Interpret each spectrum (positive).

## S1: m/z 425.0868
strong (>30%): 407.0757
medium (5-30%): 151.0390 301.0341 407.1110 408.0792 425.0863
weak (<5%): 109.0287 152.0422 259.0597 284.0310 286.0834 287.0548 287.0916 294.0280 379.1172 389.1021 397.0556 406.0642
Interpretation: The ion is C22H17O9+. (p = 0.98). It comes off at 33.0 min.
Peak formulas, by exact mass: 425.0863 C22H17O9+ precursor; 407.0757 C22H15O8+ loss of H2O; 301.0341 C15H9O7+; 151.0390 C8H7O3+

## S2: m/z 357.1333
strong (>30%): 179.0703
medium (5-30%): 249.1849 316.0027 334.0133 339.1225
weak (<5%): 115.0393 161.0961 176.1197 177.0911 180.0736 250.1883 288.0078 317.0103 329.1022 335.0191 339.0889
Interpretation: The ion is C20H21O6+. (p = 0.95). It comes off at 33.1 min.
Peak formulas, by exact mass: 339.1225 C20H19O5+ loss of H2O; 179.0703 C10H11O3+

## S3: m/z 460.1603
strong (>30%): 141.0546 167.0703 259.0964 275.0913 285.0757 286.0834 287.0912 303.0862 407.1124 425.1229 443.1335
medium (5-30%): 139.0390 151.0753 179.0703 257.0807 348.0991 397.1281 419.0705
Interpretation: C23H26NO9+; most likely C23H22O9 as [M+NH4]+. No structure assigned. (p = 0.98). It comes off at 33.1 min.
Peak formulas, by exact mass: 443.1335 C23H23O9+ loss of NH3; 425.1229 C23H21O8+ loss of H2O + NH3; 407.1124 C23H19O7+ loss of 2 H2O + NH3; 397.1281 C22H21O7+ loss of CH5NO2; 348.0991 C21H16O5+•; 303.0862 C16H15O6+; 287.0912 C16H15O5+; 286.0834 C16H14O5+•; 285.0757 C16H13O5+; 275.0913 C15H15O5+; 259.0964 C15H15O4+; 257.0807 C15H13O4+; 179.0703 C10H11O3+; 167.0703 C9H11O3+; 151.0753 C9H11O2+; 141.0546 C7H9O3+; 139.0390 C7H7O3+

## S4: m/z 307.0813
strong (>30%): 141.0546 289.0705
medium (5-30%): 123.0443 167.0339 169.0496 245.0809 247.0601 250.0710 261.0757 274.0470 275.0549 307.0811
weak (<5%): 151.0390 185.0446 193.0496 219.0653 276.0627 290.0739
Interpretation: C15H15O7+; most likely C15H14O7 as [M+H]+. No structure assigned. (p = 0.87). It comes off at 33.2 min.
Peak formulas, by exact mass: 307.0811 C15H15O7+ precursor; 289.0705 C15H13O6+ loss of H2O; 275.0549 C14H11O6+ loss of CH4O; 261.0757 C14H13O5+ loss of CH2O2; 247.0601 C13H11O5+ loss of C2H4O2; 245.0809 C14H13O4+ loss of CH2O3; 193.0496 C10H9O4+; 185.0446 C8H9O5+; 169.0496 C8H9O4+; 167.0339 C8H7O4+; 141.0546 C7H9O3+; 123.0443 C7H7O2+

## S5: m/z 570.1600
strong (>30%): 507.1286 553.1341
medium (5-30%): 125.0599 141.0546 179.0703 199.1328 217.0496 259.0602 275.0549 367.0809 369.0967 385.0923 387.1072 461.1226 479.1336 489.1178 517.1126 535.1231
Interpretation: C28H28NO12+; most likely C28H24O12 as [M+NH4]+. No structure assigned. (p = 0.98). It comes off at 33.3 min.
Peak formulas, by exact mass: 553.1341 C28H25O12+ loss of NH3; 535.1231 C28H23O11+ loss of H2O + NH3; 517.1126 C28H21O10+ loss of 2 H2O + NH3; 507.1286 C27H23O10+ loss of CH5NO2; 489.1178 C27H21O9+ loss of CH7NO3; 479.1336 C26H23O9+ loss of C2H5NO3; 461.1226 C26H21O8+; 387.1072 C20H19O8+; 385.0923 C20H17O8+; 369.0967 C20H17O7+; 367.0809 C20H15O7+; 275.0549 C14H11O6+; 259.0602 C14H11O5+; 217.0496 C12H9O4+; 199.1328 C11H19O3+; 179.0703 C10H11O3+; 141.0546 C7H9O3+; 125.0599 C7H9O2+

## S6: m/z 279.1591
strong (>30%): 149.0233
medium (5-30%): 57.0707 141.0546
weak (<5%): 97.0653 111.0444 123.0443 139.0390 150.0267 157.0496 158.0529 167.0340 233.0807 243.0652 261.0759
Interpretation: C16H23O4+; most likely C16H22O4 as [M+H]+. No structure assigned. Class: Benzene and substituted derivatives. (p = 0.97). It comes off at 33.4 min.
Structure candidates for C16H22O4 [M+H]+, most likely first: 30% Dibutyl phthalate, CCCCOC(=O)c1ccccc1C(=O)OCCCC; 11% Diisobutyl phthalate, CC(C)COC(=O)c1ccccc1C(=O)OCC(C)C; 59% other
Peak formulas, by exact mass: 149.0233 C8H5O3+; 141.0546 C7H9O3+; 139.0390 C7H7O3+; 123.0443 C7H7O2+; 57.0707 C4H9+

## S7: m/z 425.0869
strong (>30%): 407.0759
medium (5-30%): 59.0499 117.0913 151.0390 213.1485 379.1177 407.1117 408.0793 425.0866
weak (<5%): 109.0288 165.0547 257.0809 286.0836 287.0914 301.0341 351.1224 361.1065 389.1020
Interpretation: The ion is C22H17O9+. (p = 0.98). It comes off at 33.4 min.
Peak formulas, by exact mass: 425.0866 C22H17O9+ precursor; 407.0759 C22H15O8+ loss of H2O; 151.0390 C8H7O3+; 59.0499 C3H7O+

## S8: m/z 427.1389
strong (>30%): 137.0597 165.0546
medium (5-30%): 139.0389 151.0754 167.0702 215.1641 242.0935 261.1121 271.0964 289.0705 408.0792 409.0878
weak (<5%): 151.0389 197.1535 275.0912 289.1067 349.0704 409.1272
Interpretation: C23H23O8+; most likely C23H22O8 as [M+H]+. No structure assigned. (p = 0.79). It comes off at 33.4 min.
Peak formulas, by exact mass: 289.0705 C15H13O6+; 275.0912 C15H15O5+; 271.0964 C16H15O4+; 261.1121 C15H17O4+; 167.0702 C9H11O3+; 165.0546 C9H9O3+; 151.0754 C9H11O2+; 139.0389 C7H7O3+; 137.0597 C8H9O2+

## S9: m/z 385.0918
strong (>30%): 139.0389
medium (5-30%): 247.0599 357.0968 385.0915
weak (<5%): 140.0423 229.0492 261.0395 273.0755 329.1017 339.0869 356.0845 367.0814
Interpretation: The ion is C20H17O8+. (p = 0.98). It comes off at 33.4 min.
Peak formulas, by exact mass: 385.0915 C20H17O8+ precursor; 357.0968 C19H17O7+ loss of CO; 247.0599 C13H11O5+; 139.0389 C7H7O3+

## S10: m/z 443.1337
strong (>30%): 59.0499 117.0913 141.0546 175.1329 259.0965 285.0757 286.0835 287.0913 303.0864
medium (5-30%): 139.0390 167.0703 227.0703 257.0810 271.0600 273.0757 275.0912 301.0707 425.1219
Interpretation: The ion is C23H23O9+. (p = 0.98). It comes off at 33.5 min.
Peak formulas, by exact mass: 303.0864 C16H15O6+; 301.0707 C16H13O6+; 287.0913 C16H15O5+; 286.0835 C16H14O5+•; 285.0757 C16H13O5+; 275.0912 C15H15O5+; 273.0757 C15H13O5+; 271.0600 C15H11O5+; 259.0965 C15H15O4+; 257.0810 C15H13O4+; 227.0703 C14H11O3+; 167.0703 C9H11O3+; 141.0546 C7H9O3+; 139.0390 C7H7O3+; 117.0913 C6H13O2+; 59.0499 C3H7O+

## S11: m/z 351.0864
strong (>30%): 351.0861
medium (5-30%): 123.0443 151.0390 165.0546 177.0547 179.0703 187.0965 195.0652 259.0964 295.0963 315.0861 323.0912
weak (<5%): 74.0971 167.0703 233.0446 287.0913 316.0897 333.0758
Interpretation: The ion is C20H15O6+. (p = 0.98). It comes off at 33.5 min.
Peak formulas, by exact mass: 351.0861 C20H15O6+ precursor; 333.0758 C20H13O5+ loss of H2O; 323.0912 C19H15O5+ loss of CO; 295.0963 C18H15O4+ loss of C2O2; 233.0446 C12H9O5+; 177.0547 C10H9O3+; 165.0546 C9H9O3+; 151.0390 C8H7O3+; 123.0443 C7H7O2+

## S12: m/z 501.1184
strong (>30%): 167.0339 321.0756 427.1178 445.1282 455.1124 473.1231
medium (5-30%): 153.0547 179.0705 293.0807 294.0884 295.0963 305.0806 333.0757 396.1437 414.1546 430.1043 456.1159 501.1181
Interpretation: Tentative composition C28H21O9+. (p = 0.79). It comes off at 33.5 min.
Peak formulas, by exact mass: 501.1181 C28H21O9+ precursor; 473.1231 C27H21O8+ loss of CO; 455.1124 C27H19O7+ loss of CH2O2; 445.1282 C26H21O7+ loss of C2O2; 430.1043 C25H18O7+•; 427.1178 C26H19O6+ loss of C2H2O3; 333.0757 C20H13O5+; 321.0756 C19H13O5+; 305.0806 C19H13O4+; 295.0963 C18H15O4+; 294.0884 C18H14O4+•; 293.0807 C18H13O4+; 179.0705 C10H11O3+; 167.0339 C8H7O4+; 153.0547 C8H9O3+

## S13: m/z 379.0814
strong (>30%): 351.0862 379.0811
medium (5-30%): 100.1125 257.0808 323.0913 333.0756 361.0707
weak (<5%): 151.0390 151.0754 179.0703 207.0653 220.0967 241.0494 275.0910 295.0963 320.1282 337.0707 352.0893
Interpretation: The ion is C21H15O7+. (p = 0.94). It comes off at 33.5 min.
Peak formulas, by exact mass: 379.0811 C21H15O7+ precursor; 361.0707 C21H13O6+ loss of H2O; 351.0862 C20H15O6+ loss of CO; 333.0756 C20H13O5+ loss of CH2O2; 323.0913 C19H15O5+ loss of C2O2

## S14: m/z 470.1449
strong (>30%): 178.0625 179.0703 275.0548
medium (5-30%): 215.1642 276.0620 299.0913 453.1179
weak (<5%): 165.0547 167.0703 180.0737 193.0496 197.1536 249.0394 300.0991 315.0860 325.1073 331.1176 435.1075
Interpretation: C24H24NO9+; most likely C24H20O9 as [M+NH4]+. No structure assigned. (p = 0.94). It comes off at 33.5 min.
Peak formulas, by exact mass: 453.1179 C24H21O9+ loss of NH3; 299.0913 C17H15O5+; 275.0548 C14H11O6+; 179.0703 C10H11O3+; 178.0625 C10H10O3+•

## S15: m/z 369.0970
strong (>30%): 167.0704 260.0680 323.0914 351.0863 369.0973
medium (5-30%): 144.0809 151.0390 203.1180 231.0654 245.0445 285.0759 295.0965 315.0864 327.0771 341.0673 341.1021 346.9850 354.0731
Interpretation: The ion is C20H17O7+. Possibly formed in the source. (p = 1.00). It comes off at 33.6 min.
Peak formulas, by exact mass: 369.0973 C20H17O7+ precursor; 351.0863 C20H15O6+ loss of H2O; 341.1021 C19H17O6+ loss of CO; 341.0673 C18H13O7+ loss of C2H4; 323.0914 C19H15O5+ loss of CH2O2; 315.0864 C17H15O6+ loss of C3H2O; 295.0965 C18H15O4+ loss of C2H2O3; 285.0759 C16H13O5+ loss of C4H4O2; 260.0680 C14H12O5+•; 245.0445 C13H9O5+; 231.0654 C13H11O4+; 167.0704 C9H11O3+; 151.0390 C8H7O3+

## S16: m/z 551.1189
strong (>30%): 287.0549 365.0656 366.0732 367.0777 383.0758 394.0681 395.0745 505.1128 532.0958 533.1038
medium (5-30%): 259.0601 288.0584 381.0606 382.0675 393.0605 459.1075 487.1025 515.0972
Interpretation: The ion is C28H23O12+. (p = 0.97). It comes off at 33.7 min.
Peak formulas, by exact mass: 515.0972 C28H19O10+ loss of 2 H2O; 505.1128 C27H21O10+ loss of CH2O2; 487.1025 C27H19O9+ loss of CH2O2 + H2O; 459.1075 C26H19O8+ loss of C2H4O4; 394.0681 C21H14O8+•; 393.0605 C21H13O8+; 383.0758 C20H15O8+; 381.0606 C20H13O8+; 366.0732 C20H14O7+•; 365.0656 C20H13O7+; 287.0549 C15H11O6+; 259.0601 C14H11O5+

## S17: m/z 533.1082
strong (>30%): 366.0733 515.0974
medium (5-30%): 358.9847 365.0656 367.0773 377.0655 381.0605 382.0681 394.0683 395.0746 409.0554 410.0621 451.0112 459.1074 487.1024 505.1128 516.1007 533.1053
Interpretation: The ion is C28H21O11+. (p = 0.98). It comes off at 33.7 min.
Peak formulas, by exact mass: 533.1053 C28H21O11+ precursor; 515.0974 C28H19O10+ loss of H2O; 505.1128 C27H21O10+ loss of CO; 487.1024 C27H19O9+ loss of CH2O2; 459.1074 C26H19O8+ loss of C2H2O3; 409.0554 C21H13O9+; 394.0683 C21H14O8+•; 382.0681 C20H14O8+•; 381.0605 C20H13O8+; 377.0655 C21H13O7+; 366.0733 C20H14O7+•; 365.0656 C20H13O7+

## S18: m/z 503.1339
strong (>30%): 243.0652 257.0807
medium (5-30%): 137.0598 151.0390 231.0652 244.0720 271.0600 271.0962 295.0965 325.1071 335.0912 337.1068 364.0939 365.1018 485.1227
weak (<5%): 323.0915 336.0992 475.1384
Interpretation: C28H23O9+; most likely C28H22O9 as [M+H]+. No structure assigned. (p = 0.93). It comes off at 33.8 min.
Peak formulas, by exact mass: 485.1227 C28H21O8+ loss of H2O; 475.1384 C27H23O8+ loss of CO; 365.1018 C21H17O6+; 364.0939 C21H16O6+•; 337.1068 C20H17O5+; 335.0912 C20H15O5+; 325.1071 C19H17O5+; 323.0915 C19H15O5+; 295.0965 C18H15O4+; 271.0962 C16H15O4+; 271.0600 C15H11O5+; 257.0807 C15H13O4+; 243.0652 C14H11O4+; 231.0652 C13H11O4+; 151.0390 C8H7O3+; 137.0598 C8H9O2+

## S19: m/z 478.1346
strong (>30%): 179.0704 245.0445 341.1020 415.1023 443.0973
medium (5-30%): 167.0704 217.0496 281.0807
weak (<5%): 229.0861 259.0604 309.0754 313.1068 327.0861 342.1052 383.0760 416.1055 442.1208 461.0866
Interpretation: The ion is C22H24NO11+. (p = 0.99). It comes off at 33.8 min.
Peak formulas, by exact mass: 443.0973 C22H19O10+ loss of H2O + NH3; 415.1023 C21H19O9+ loss of CH5NO2; 383.0760 C20H15O8+ loss of C2H9NO3; 341.1020 C19H17O6+; 327.0861 C18H15O6+; 309.0754 C18H13O5+; 281.0807 C17H13O4+; 259.0604 C14H11O5+; 245.0445 C13H9O5+; 217.0496 C12H9O4+; 179.0704 C10H11O3+; 167.0704 C9H11O3+

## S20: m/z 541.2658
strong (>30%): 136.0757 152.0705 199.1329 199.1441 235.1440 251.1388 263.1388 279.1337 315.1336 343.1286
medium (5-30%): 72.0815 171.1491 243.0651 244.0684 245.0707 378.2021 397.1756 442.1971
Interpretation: C28H37N4O7+; most likely C28H36N4O7 as [M+H]+. No structure assigned. Class: Carboxylic acids and derivatives. (p = 1.00). It comes off at 33.9 min.
Peak formulas, by exact mass: 442.1971 C23H28N3O6+ loss of C5H9NO; 397.1756 C22H25N2O5+; 378.2021 C19H28N3O5+; 343.1286 C18H19N2O5+; 315.1336 C17H19N2O4+; 279.1337 C14H19N2O4+; 263.1388 C14H19N2O3+; 251.1388 C13H19N2O3+; 245.0707 C16H9N2O+; 243.0651 C14H11O4+; 235.1440 C13H19N2O2+; 199.1441 C10H19N2O2+; 199.1329 C11H19O3+; 171.1491 C9H19N2O+; 152.0705 C8H10NO2+; 136.0757 C8H10NO+; 72.0815 C4H10N+

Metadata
Organism: Aspergillus nidulans
Instrument: Q Exactive
Study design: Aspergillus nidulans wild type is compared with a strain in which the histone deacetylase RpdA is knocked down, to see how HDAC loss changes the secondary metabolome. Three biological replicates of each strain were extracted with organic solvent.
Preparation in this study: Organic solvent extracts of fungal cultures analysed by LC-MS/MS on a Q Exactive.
Strain: FGSC A4
Genotype: rpdA knockdown
Extract: organic solvent extract
Title: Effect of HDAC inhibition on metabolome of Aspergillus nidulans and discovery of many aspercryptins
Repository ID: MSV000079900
